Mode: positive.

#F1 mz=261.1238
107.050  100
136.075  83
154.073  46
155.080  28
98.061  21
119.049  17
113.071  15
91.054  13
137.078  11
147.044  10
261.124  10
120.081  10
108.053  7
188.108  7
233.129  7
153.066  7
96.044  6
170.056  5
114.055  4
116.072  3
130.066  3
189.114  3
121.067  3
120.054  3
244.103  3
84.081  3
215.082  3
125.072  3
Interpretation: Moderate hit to cyclo(tyrosyl-prolyl), O=C1C(Cc2ccc(O)cc2)N=C(O)C2CCCN12; C14H16N2O3 as [M+H]+. The formula is firmer than the structure. Compound class: Carboxylic acids and derivatives. Observed at 1.9 min.
Fragment ions: 261.124 C14H17N2O3+ (precursor) | 233.129 C13H17N2O2+ (CO lost) | 188.108 C12H14NO+ (C2H3NO2 lost) | 155.080 C7H11N2O2+ (C7H6O lost) | 153.066 C7H9N2O2+ (C7H8O lost) | 147.044 C9H7O2+ (C5H10N2O lost) | 136.075 C8H10NO+ (C6H7NO2 lost) | 125.072 C6H9N2O+ (C8H8O2 lost) | 119.049 C8H7O+ (C6H10N2O2 lost) | 114.055 C5H8NO2+ (C9H9NO lost) | 113.071 C5H9N2O+ (C9H8O2 lost) | 107.050 C7H7O+ (C7H10N2O2 lost) | 98.061 C5H8NO+ (C9H9NO2 lost) | 96.044 C5H6NO+ (C9H11NO2 lost) | 91.054 C7H7+ (C7H10N2O3 lost)

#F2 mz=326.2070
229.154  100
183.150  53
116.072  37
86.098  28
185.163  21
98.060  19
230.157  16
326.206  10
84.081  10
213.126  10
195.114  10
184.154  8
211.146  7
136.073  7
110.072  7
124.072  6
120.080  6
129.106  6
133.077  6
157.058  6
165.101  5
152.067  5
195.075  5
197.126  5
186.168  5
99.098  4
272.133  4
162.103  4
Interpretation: C16H28N3O4+; most likely C16H27N3O4 as [M+H]+. No structure assigned. Estimated probability 0.96. Observed at 1.9 min.
Ranked candidates for C16H27N3O4 [M+H]+: Pro-Pro-Ile, CCC(C)C(NC(=O)C1CCCN1C(=O)C1CCCN1)C(=O)O (8%) | Pro-Ile-Pro, CCC(C)C(NC(=O)C1CCCN1)C(=O)N1CCCC1C(=O)O (4%) | none of these (88%)
Fragment ions: 326.206 C16H28N3O4+ (precursor) | 229.154 C11H21N2O3+ (C5H7NO lost) | 211.146 C11H19N2O2+ (C5H9NO2 lost) | 195.114 C10H15N2O2+ (C6H13NO2 lost) | 195.075 C9H11N2O3+ (C7H17NO lost) | 185.163 C10H21N2O+ (C6H7NO3 lost) | 183.150 C10H19N2O+ (C6H9NO3 lost) | 165.101 C9H13N2O+ (C7H15NO3 lost) | 162.103 C9H12N3+ (C7H16O4 lost) | 152.067 C3H10N3O4+ (C13H18 lost) | 136.073 C3H10N3O3+ (C13H18O lost) | 133.077 C8H9N2+ (C8H19NO4 lost) | 120.080 C8H10N+ | 116.072 C5H10NO2+ | 110.072 C5H8N3+ | 98.060 C5H8NO+ | 86.098 C5H12N+ | 84.081 C5H10N+

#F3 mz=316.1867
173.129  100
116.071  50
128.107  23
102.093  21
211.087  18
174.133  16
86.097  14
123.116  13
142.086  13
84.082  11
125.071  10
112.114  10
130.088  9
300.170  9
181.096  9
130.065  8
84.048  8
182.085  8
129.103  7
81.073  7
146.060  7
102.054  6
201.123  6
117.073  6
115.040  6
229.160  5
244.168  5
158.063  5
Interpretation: C14H26N3O5+; most likely C14H25N3O5 as [M+H]+. No structure assigned. Estimated probability 0.95. Observed at 1.9 min.
Fragment ions: 244.168 C11H22N3O3+ (C3H4O2 lost) | 201.123 C9H17N2O3+ (C5H9NO2 lost) | 181.096 C9H13N2O2+ (C5H13NO3 lost) | 173.129 C8H17N2O2+ (C6H9NO3 lost) | 146.060 C9H8NO+ (C5H18N2O4 lost) | 142.086 C7H12NO2+ (C7H14N2O3 lost) | 130.088 C6H12NO2+ (C8H14N2O3 lost) | 130.065 C9H8N+ (C5H18N2O5 lost) | 129.103 C6H13N2O+ (C8H13NO4 lost) | 128.107 C7H14NO+ (C7H12N2O4 lost) | 125.071 C6H9N2O+ (C8H17NO4 lost) | 123.116 C9H15+ (C5H11N3O5 lost) | 116.071 C5H10NO2+ | 115.040 C5H7O3+ | 112.114 C7H14N+ | 102.054 C4H8NO2+ | 86.097 C5H12N+ | 84.082 C5H10N+

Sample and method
Source given for the study: environmental samples
Mass spectrometer: maXis
Preparation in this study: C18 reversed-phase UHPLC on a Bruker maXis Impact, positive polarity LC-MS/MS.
Material: bacterial isolate
Setting: cave
Study: Cave Bacteria Metabolic Profiling
MassIVE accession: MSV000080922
